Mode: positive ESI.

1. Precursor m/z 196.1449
strong (>30%): 95.060 [C5H7N2+] 112.087 [C5H10N3+ loss of C5H8O] 196.145 [C10H18N3O+ (precursor)]
medium (5-30%): 89.060 96.064 136.076 [C8H10NO+ loss of C2H8N2] 137.060 178.134 [C10H16N3+ loss of H2O] 179.070
weak (<5%): 84.045 [C4H6NO+]
Assignment: C10H18N3O+; most likely C10H17N3O as [M+H]+. No structure assigned. Likely class: Fatty Acyls. Estimated probability 0.97. RT 43 s.

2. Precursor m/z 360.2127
strong (>30%): 72.081 [C4H10N+] 86.097 [C5H12N+] 185.165 [C10H21N2O+] 213.160 [C11H21N2O2+]
medium (5-30%): 70.065 [C4H8N+] 84.081 [C5H10N+] 87.100 129.102 [C6H13N2O+] 130.050 [C5H8NO3+] 148.061 [C5H10NO4+] 175.119 186.169 261.145 [C11H21N2O5+ loss of C5H9NO]
weak (<5%): 116.071 [C5H10NO2+]
Assignment: C16H30N3O6+; most likely C16H29N3O6 as [M+H]+. No structure assigned. Likely class: Polypeptides. Estimated probability 0.95. RT 46 s.
Candidates for C16H29N3O6 [M+H]+, with the chance of each: Ile-Val-Glu, CCC(C)C(N)C(=O)NC(C(=O)NC(CCC(=O)O)C(=O)O)C(C)C 48%; Leu-Val-Glu, CC(C)CC(N)C(=O)NC(C(=O)NC(CCC(=O)O)C(=O)O)C(C)C 6%; Val-Ile-Glu, CCC(C)C(NC(=O)C(N)C(C)C)C(=O)NC(CCC(=O)O)C(=O)O 4%; other 42%

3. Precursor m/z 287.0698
strong (>30%): 84.081 [C5H10N+] 86.097 [C5H12N+] 130.086 [C6H12NO2+] 138.037 [C7H8NS+] 140.107 [C8H14NO+] 144.102 184.043 [C8H10NO2S+] 203.139 241.064 [C10H13N2O3S+ loss of CH2O2] 259.075 [C10H15N2O4S+ loss of CO] 287.070 [C11H15N2O5S+ (precursor)]
medium (5-30%): 70.065 [C4H8N+] 98.060 [C5H8NO+] 208.883
Assignment: C11H15N2O5S+; most likely C11H14N2O5S as [M+H]+. No structure assigned. Estimated probability 0.71. RT 47 s.

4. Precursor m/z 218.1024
strong (>30%): 84.045 [C4H6NO+] 130.050 [C5H8NO3+ loss of C4H8O2] 148.061 [C5H10NO4+ (*NC(CCC(=O)O)C(=O)O)]
medium (5-30%): 71.049 [C4H7O+ (*C(=O)CCC)] 102.055 [C4H8NO2+]
weak (<5%): 131.054 132.102 [C6H14NO2+ loss of C3H2O3]
Assignment: Level 2: C9H15NO5 | [M+H]+ | OC(=O)CCC(NC(=O)CCC)C(=O)O A positional isomer or stereoisomer could give the same spectrum. RT 48 s.

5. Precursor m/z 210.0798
strong (>30%): 126.022 [C2H8NO3S+ loss of C5H8O]
medium (5-30%): 57.070 [C4H9+] 85.065 [C5H9O+]
Assignment: C7H16NO4S+; most likely C7H15NO4S as [M+H]+. No structure assigned. Likely class: Fatty Acyls. Estimated probability 0.98. RT 48 s.

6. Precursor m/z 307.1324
strong (>30%): 56.050 [C3H6N+] 84.081 [C5H10N+] 134.027 [C4H8NO2S+] 186.113 [C9H16NO3+] 223.075 [C7H15N2O4S+ loss of C5H8O]
medium (5-30%): 57.070 [C4H9+] 70.065 [C4H8N+] 85.065 [C5H9O+] 86.096 [C5H12N+] 88.022 [C3H6NS+] 130.087 [C6H12NO2+] 159.092 [C10H11N2+] 160.043 [C6H10NO2S+] 307.132 [C12H23N2O5S+ (precursor)]
Assignment: C12H22N2O5S, [M+H]+: CCCCC(=O)NC(CCSCC(N)C(=O)O)C(=O)O or an isomer (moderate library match). RT 49 s.

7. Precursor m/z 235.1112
strong (>30%): 104.053 [C4H10NS+] 147.048 [C6H11O2S+ loss of C3H8N2O] 164.074 [C6H14NO2S+ loss of C3H5NO]
medium (5-30%): 56.050 [C3H6N+] 72.081 [C4H10N+] 120.081 [C8H10N+] 127.087 [C6H11N2O+] 144.066 [C6H10NO3+ loss of C3H9NS] 165.078 175.090 [C7H15N2OS+ loss of C2H4O2] 187.108 [C8H15N2O3+ loss of CH4S] 235.107
weak (<5%): 84.081 [C5H10N+] 200.071
Assignment: C9H19N2O3S+; most likely C9H18N2O3S as [M+H]+. No structure assigned. Likely class: Carboxylic acids and derivatives. Estimated probability 0.98. RT 55 s.
Candidates for C9H18N2O3S [M+H]+, with the chance of each: COC(=O)C(CCSC)NC(=O)C(C)N (in silico) 12%; other 88%

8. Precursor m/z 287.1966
strong (>30%): 84.081 [C5H10N+] 130.087 [C6H12NO2+] 140.107 [C8H14NO+] 143.118 [C7H15N2O+] 185.129 [C9H17N2O2+] 203.139 [C9H19N2O3+ loss of C5H8O] 287.197 [C14H27N2O4+ (precursor)]
medium (5-30%): 57.070 [C4H9+] 72.081 [C4H10N+] 139.123 [C8H15N2+] 165.055 171.113 [C8H15N2O2+] 253.071 271.081
Assignment: C14H27N2O4+; most likely C14H26N2O4 as [M+H]+. No structure assigned. Likely class: Carboxylic acids and derivatives. Estimated probability 0.73. RT 57 s.

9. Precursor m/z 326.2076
strong (>30%): 70.065 [C4H8N+] 120.081 [C8H10N+]
medium (5-30%): 71.069 170.081 [C8H12NO3+] 213.124 [C10H17N2O3+] 308.197 [C16H26N3O3+ loss of H2O]
weak (<5%): 86.097 [C5H12N+] 139.123 [C8H15N2+] 183.150 [C10H19N2O+] 211.144 [C11H19N2O2+]
Assignment: C16H28N3O4+; most likely C16H27N3O4 as [M+H]+. No structure assigned. Estimated probability 0.86. RT 58 s.
Candidates for C16H27N3O4 [M+H]+, with the chance of each: Ile-Pro-Pro, CCC(C)C(N)C(=O)N1CCCC1C(=O)N1CCCC1C(=O)O 18%; Leu-Pro-Pro, CC(C)CC(N)C(=O)N1CCCC1C(=O)N1CCCC1C(=O)O 11%; Pro-Ile-Pro, CCC(C)C(NC(=O)C1CCCN1)C(=O)N1CCCC1C(=O)O 3%; other 68%

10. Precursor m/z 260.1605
strong (>30%): 86.097 [C5H12N+] 132.102 [C6H14NO2+]
medium (5-30%): 72.081 [C4H10N+] 84.044 [C4H6NO+] 101.071 129.066 130.050 [C5H8NO3+] 143.118 [C7H15N2O+] 148.061 167.081 189.124 [C8H17N2O3+ loss of C3H5NO] 198.113 244.118
weak (<5%): 102.055 [C4H8NO2+]
Assignment: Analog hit: Gly-Ile | CCC(C)C(NC(=O)CN)C(=O)O | [M+H]+ | delta +71.0371 | +C3H5NO. 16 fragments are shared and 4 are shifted. Formula C11H21N3O4, [M+H]+. The link is tentative. RT 59 s.

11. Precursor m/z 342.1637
strong (>30%): 342.164 [C13H25N3NaO6+ (precursor)]
medium (5-30%): 294.143 [C12H21N3NaO4+ loss of CH4O2] 312.153 [C12H23N3NaO5+ loss of CH2O] 324.152
weak (<5%): 70.065 [C4H8N+] 72.081 [C4H10N+] 84.081 [C5H10N+] 85.028 [C4H5O2+] 86.096 [C5H12N+] 110.071 [C5H8N3+] 116.071 [C5H10NO2+] 127.039 [C6H7O3+] 134.027 255.132 [C10H20N2NaO4+ loss of C3H5NO2]
Assignment: C13H25N3NaO6+; most likely C13H25N3O6 as [M+Na]+. No structure assigned. Estimated probability 0.96. RT 59 s.

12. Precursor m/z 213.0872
strong (>30%): 178.050 [C9H8NO3+ loss of H2O + NH3] 196.061 [C9H10NO4+ loss of NH3]
medium (5-30%): 106.065 [C7H8N+] 124.040 [C6H6NO2+ loss of C3H7NO2] 150.055 [C8H8NO2+ loss of CH5NO2] 168.029 [C7H6NO4+ loss of C2H7N] 179.053
weak (<5%): 142.123 197.064
Assignment: C9H13N2O4+; most likely C9H9NO4 as [M+NH4]+. No structure assigned. Estimated probability 0.71. RT 64 s.

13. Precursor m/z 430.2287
strong (>30%): 72.081 97.028 [C5H5O2+] 111.044 [C6H7O2+] 144.081 155.070 [C8H11O3+] 173.081 [C8H13O4+] 205.107 [C9H17O5+] 227.079 [C10H13NO5+•]
medium (5-30%): 70.065 84.081 86.097 99.044 [C5H7O2+] 110.071 141.055 [C7H9O3+]
Assignment: Composition C17H36NO11+; not identified further. Likely class: Organooxygen compounds. Estimated probability 0.98. RT 65 s.

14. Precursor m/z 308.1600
strong (>30%): 120.081 [C8H10N+] 191.118 [C11H15N2O+]
medium (5-30%): 70.065 [C4H8N+] 72.081 [C4H10N+] 84.081 [C5H10N+] 86.096 [C5H12N+] 121.084 129.102 [C6H13N2O+] 130.087 [C6H12NO2+] 164.107 [C10H14NO+] 192.122 202.123 [C13H16NO+] 219.113 [C12H15N2O2+ loss of C3H7NO2] 291.134 [C15H19N2O4+ loss of NH3]
Assignment: Composition C15H22N3O4+; not identified further. Likely class: Polypeptides. Estimated probability 1.00. RT 68 s.

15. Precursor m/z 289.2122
strong (>30%): 289.212 [C14H29N2O4+ (precursor)]
medium (5-30%): 84.081 [C5H10N+] 124.112 [C8H14N+] 130.087 [C6H12NO2+] 142.123 [C8H16NO+] 169.134 [C9H17N2O+] 187.144 [C9H19N2O2+] 205.155 [C9H21N2O3+ loss of C5H8O] 253.191 [C14H25N2O2+ loss of 2 H2O] 271.202 [C14H27N2O3+ loss of H2O]
weak (<5%): 57.070 72.081 85.065 126.128 [C8H16N+]
Assignment: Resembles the [M+H]+ spectrum of a known compound (CC(=O)NC(CCCCNC(C)CO)C(=O)O, m/z 247.1652); the precursor differs by +C3H6. (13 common, 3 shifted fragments) Formula C14H28N2O4, [M+H]+. The formula is firmer than the structure. RT 71 s.

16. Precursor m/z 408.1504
strong (>30%): 151.039 [C8H7O3+] 179.034 [C9H7O4+]
medium (5-30%): 86.097 [C5H12N+] 116.071 [C5H10NO2+] 134.060 [C8H8NO+] 136.076 [C8H10NO+] 150.055 [C8H8NO2+] 178.050 [C9H8NO3+] 180.038 182.045 [C8H8NO4+] 196.061 [C9H10NO4+] 220.061 [C11H10NO4+] 238.071 358.113 [C15H20NO9+ loss of CH6O2]
Assignment: C16H26NO11+; most likely C16H25NO11 as [M+H]+. No structure assigned. Likely class: Organooxygen compounds. Estimated probability 0.93. RT 72 s.
Candidates for C16H25NO11 [M+H]+, with the chance of each: COC1(C(=O)O)CC(O)C(NC(C)=O)C(C(OC(C)=O)C(O)COC(C)=O)O1 (in silico) 6%; COC1(C(=O)O)CC(OC(C)=O)C(NC(C)=O)C(C(O)C(O)COC(C)=O)O1 3%; COC(COC(C)=O)C(OC(C)=O)C1OC(O)(C(=O)O)CC(O)C1NC(C)=O (in silico) 3%; other 88%

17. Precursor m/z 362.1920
strong (>30%): 86.096 [C5H12N+] 140.071 [C7H10NO2+] 200.129 [C10H18NO3+] 203.103 [C8H15N2O4+] 231.097 [C9H15N2O5+]
medium (5-30%): 74.060 [C3H8NO+] 84.045 [C4H6NO+] 161.092 [C6H13N2O3+] 164.107 [C10H14NO+] 168.065 [C8H10NO3+] 185.092 [C8H13N2O3+] 217.137 307.165 309.181
Assignment: C15H28N3O7+; most likely C15H27N3O7 as [M+H]+. No structure assigned. Estimated probability 0.96. RT 76 s.
Candidates for C15H27N3O7 [M+H]+, with the chance of each: Thr-Glu-Leu, CC(C)CC(NC(=O)C(CCC(=O)O)NC(=O)C(N)C(C)O)C(=O)O 6%; Thr-Glu-Ile, CCC(C)C(NC(=O)C(CCC(=O)O)NC(=O)C(N)C(C)O)C(=O)O 5%; other 89%

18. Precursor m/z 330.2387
strong (>30%): 86.096 [C5H12N+] 116.071 [C5H10NO2+] 142.123 [C8H16NO+] 187.145 [C9H19N2O2+] 330.238 [C16H32N3O4+ (precursor)]
medium (5-30%): 70.065 [C4H8N+] 128.071 [C6H10NO2+] 143.118 [C7H15N2O+] 144.066 [C6H10NO3+] 161.092 [C6H13N2O3+] 171.113 [C8H15N2O2+] 199.181 [C11H23N2O+] 202.087 215.139 [C10H19N2O3+]
Assignment: Composition C16H32N3O4+; not identified further. Estimated probability 0.95. RT 81 s.

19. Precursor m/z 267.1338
strong (>30%): 113.964 136.076 [C8H10NO+] 179.070 [C10H11O3+ loss of C3H8N2O] 196.097 [C10H14NO3+ loss of C3H5NO]
medium (5-30%): 70.065 [C4H8N+] 72.937 119.049 [C8H7O+] 131.975 137.060 [C8H9O2+] 147.044 [C9H7O2+] 197.101 207.113 [C11H15N2O2+ loss of C2H4O2] 222.161 267.134 [C13H19N2O4+ (precursor)]
Assignment: C13H19N2O4+; most likely C13H18N2O4 as [M+H]+. No structure assigned. Likely class: Carboxylic acids and derivatives. Estimated probability 0.95. RT 85 s.
Candidates for C13H18N2O4 [M+H]+, with the chance of each: COC(=O)C(Cc1ccc(O)cc1)NC(=O)C(C)N 46%; other 54%

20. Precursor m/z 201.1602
strong (>30%): 114.091 [C6H12NO+ loss of C4H9NO] 131.118 [C6H15N2O+ loss of C4H6O]
medium (5-30%): 72.081 [C4H10N+] 86.096 [C5H12N+] 115.095 115.979 128.107 [C7H14NO+ loss of C3H7NO] 131.974 142.123 [C8H16NO+ loss of C2H5NO] 145.134 [C7H17N2O+ loss of C3H4O] 156.102 [C8H14NO2+ loss of C2H7N] 159.149 [C8H19N2O+ loss of C2H2O] 159.969 201.160 [C10H21N2O2+ (precursor)]
Assignment: C10H21N2O2+; most likely C10H20N2O2 as [M+H]+. No structure assigned. Estimated probability 0.98. RT 90 s.

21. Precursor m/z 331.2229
strong (>30%): 84.081 [C5H10N+] 130.087 [C6H12NO2+] 331.223 [C16H31N2O5+ (precursor)]
medium (5-30%): 70.065 [C4H8N+] 131.090 137.060 160.076 229.155 268.190 [C15H26NO3+ loss of CH5NO2] 288.171
weak (<5%): 85.084
Assignment: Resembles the [M+H]+ spectrum of Lys-C8:0 (CCCCCCCC(=O)NC(CCCCN)C(=O)O, m/z 273.2173); the precursor differs by +C2H2O2. (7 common, 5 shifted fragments) Ion C16H31N2O5+, neutral C16H30N2O5. The scaffold is a hypothesis. RT 93 s.

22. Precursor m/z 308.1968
strong (>30%): 110.071 [C5H8N3+] 156.077 [C6H10N3O2+] 308.197 [C16H26N3O3+ (precursor)]
medium (5-30%): 84.081 [C5H10N+] 86.096 [C5H12N+] 130.087 [C6H12NO2+] 262.191 [C15H24N3O+ loss of CH2O2]
weak (<5%): 70.065 [C4H8N+] 117.961 157.080 176.184 200.934 221.798 286.930
Assignment: C16H26N3O3+; most likely C16H25N3O3 as [M+H]+. No structure assigned. Estimated probability 0.99. RT 93 s.

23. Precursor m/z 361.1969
strong (>30%): 200.128 [C10H18NO3+] 307.165 [C16H23N2O4+ loss of 3 H2O]
medium (5-30%): 70.065 [C4H8N+] 86.097 [C5H12N+] 116.071 [C5H10NO2+] 159.028 164.107 [C10H14NO+] 166.123 [C10H16NO+] 201.132 218.139 [C10H20NO4+] 229.155 [C11H21N2O3+] 309.181 325.176 [C16H25N2O5+ loss of 2 H2O] 343.187 [C16H27N2O6+ loss of H2O]
Assignment: C16H29N2O7+; most likely C16H28N2O7 as [M+H]+. No structure assigned. Likely class: Carboxylic acids and derivatives. Estimated probability 0.76. RT 93 s.

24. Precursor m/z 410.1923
strong (>30%): 72.081 [C4H10N+] 201.124 [C9H17N2O3+]
medium (5-30%): 70.065 [C4H8N+] 73.084 86.096 [C5H12N+] 102.055 [C4H8NO2+] 132.102 [C6H14NO2+] 136.076 [C8H10NO+] 182.082 [C9H12NO3+] 229.118 [C10H17N2O4+] 247.108 [C13H15N2O3+] 293.114 [C14H17N2O5+] 352.260 355.655
Assignment: C19H28N3O7+; most likely C19H27N3O7 as [M+H]+. No structure assigned. Likely class: Polypeptides. Estimated probability 0.97. RT 96 s.
Candidates for C19H27N3O7 [M+H]+, with the chance of each: Val-Glu-Tyr, CC(C)C(N)C(=O)NC(CCC(=O)O)C(=O)NC(Cc1ccc(O)cc1)C(=O)O 44%; Glu-Val-Tyr, CC(C)C(NC(=O)C(N)CCC(=O)O)C(=O)NC(Cc1ccc(O)cc1)C(=O)O 5%; other 51%

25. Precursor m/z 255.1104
strong (>30%): 89.060 124.037 [C4H7NNaO2+] 255.110 [C13H16N2NaO2+ (precursor)]
medium (5-30%): 68.047 [C2H7NNa+] 84.960 87.044 [C4H7O2+] 133.086 158.928 182.058 [C10H9NNaO+ loss of C3H7NO] 210.053 [C11H9NNaO2+ loss of C2H7N] 213.923 214.918 232.927 239.149
Assignment: C13H16N2NaO2+; most likely C13H16N2O2 as [M+Na]+. No structure assigned. Estimated probability 0.96. RT 98 s.
Candidates for C13H16N2O2 [M+Na]+, with the chance of each: 2-(dimethylamino)-3-(1H-indol-3-yl)propanoic acid, CN(C)C(Cc1c[nH]c2ccccc12)C(=O)O 44%; 2-(ethylamino)-3-(1H-indol-3-yl)propanoic acid, CCNC(Cc1c[nH]c2ccccc12)C(=O)O 7%; other 49%

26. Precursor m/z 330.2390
strong (>30%): 142.123 [C8H16NO+] 330.239 [C16H32N3O4+ (precursor)]
medium (5-30%): 116.071 [C5H10NO2+] 143.126 158.081 [C7H12NO3+] 187.144 [C9H19N2O2+] 215.139 [C10H19N2O3+]
weak (<5%): 86.097 [C5H12N+]
Assignment: Composition C16H32N3O4+; not identified further. Estimated probability 0.95. RT 111 s.

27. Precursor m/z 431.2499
strong (>30%): 72.081 [C4H10N+] 86.097 [C5H12N+]
medium (5-30%): 70.065 [C4H8N+] 84.044 [C4H6NO+] 84.081 [C5H10N+] 101.071 [C4H9N2O+] 110.071 [C5H8N3+] 129.102 [C6H13N2O+] 158.118 [C8H16NO2+] 183.114 [C9H15N2O2+] 189.124 [C8H17N2O3+] 201.087 [C8H13N2O4+] 215.139 [C10H19N2O3+] 243.134 [C11H19N2O4+]
Assignment: C19H35N4O7+; most likely C19H34N4O7 as [M+H]+. No structure assigned. Estimated probability 0.92. RT 124 s.
Candidates for C19H34N4O7 [M+H]+, with the chance of each: CC(C)CC(N)C(=O)NC(CCC(=O)O)C(=O)NC(C)C(=O)NC(C(=O)O)C(C)C (in silico) 11%; other 89%

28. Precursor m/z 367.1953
strong (>30%): 155.043 [C4H8N2NaO3+] 254.111 [C9H17N3NaO4+] 268.127 [C10H19N3NaO4+ loss of C5H9NO] 367.195 [C15H28N4NaO5+ (precursor)]
medium (5-30%): 72.081 [C4H10N+] 84.081 [C5H10N+] 86.097 [C5H12N+] 136.076 [C8H10NO+] 208.106 [C8H15N3NaO2+]
weak (<5%): 70.065 [C4H8N+] 129.102 [C6H13N2O+] 222.121 [C9H17N3NaO2+] 255.114 269.130
Assignment: C15H28N4NaO5+; most likely C15H28N4O5 as [M+Na]+. No structure assigned. Estimated probability 0.96. RT 128 s.

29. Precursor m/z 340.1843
strong (>30%): 241.116 [C9H18N2NaO4+ loss of C5H9NO] 340.184 [C14H27N3NaO5+ (precursor)]
medium (5-30%): 70.065 [C4H8N+] 86.097 [C5H12N+] 128.032 [C3H7NNaO3+] 227.100 [C8H16N2NaO4+]
weak (<5%): 72.081 [C4H10N+] 84.081 [C5H10N+] 116.071 [C5H10NO2+] 154.084 [C6H13NNaO2+] 158.097 [C11H12N+] 197.090 [C7H14N2NaO3+] 242.120 310.174 [C13H25N3NaO4+ loss of CH2O]
Assignment: C14H27N3NaO5+; most likely C14H27N3O5 as [M+Na]+. No structure assigned. Estimated probability 0.98. RT 128 s.

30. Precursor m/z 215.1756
strong (>30%): 86.097 [C5H12N+] 128.107 [C7H14NO+ loss of C4H9NO] 142.123 [C8H16NO+ loss of C3H7NO] 145.134 [C7H17N2O+ loss of C4H6O] 215.175 [C11H23N2O2+ (precursor)]
medium (5-30%): 72.081 [C4H10N+] 129.111 146.118 146.137 156.138 [C9H18NO+ loss of C2H5NO] 159.149 [C8H19N2O+ loss of C3H4O] 169.076 173.165 [C9H21N2O+ loss of C2H2O] 198.092
Assignment: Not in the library, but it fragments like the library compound (CCC(=O)NCCCCCNC(C)=O) offset by +14.0157 = +CH2. 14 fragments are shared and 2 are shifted. Likely C11H22N2O2, observed as [M+H]+. Reads as one more CH2 (methylated form or homolog). The formula is firmer than the structure. RT 133 s.

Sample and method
Organism: Homo sapiens
Instrument: Q Exactive
Preparation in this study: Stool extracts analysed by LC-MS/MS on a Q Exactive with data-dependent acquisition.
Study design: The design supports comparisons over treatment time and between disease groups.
This injection: clinical group: inflammatory bowel disease; time: week 1; material: feces
Study: Untargeted Metabolomics Samples UCSD
MassIVE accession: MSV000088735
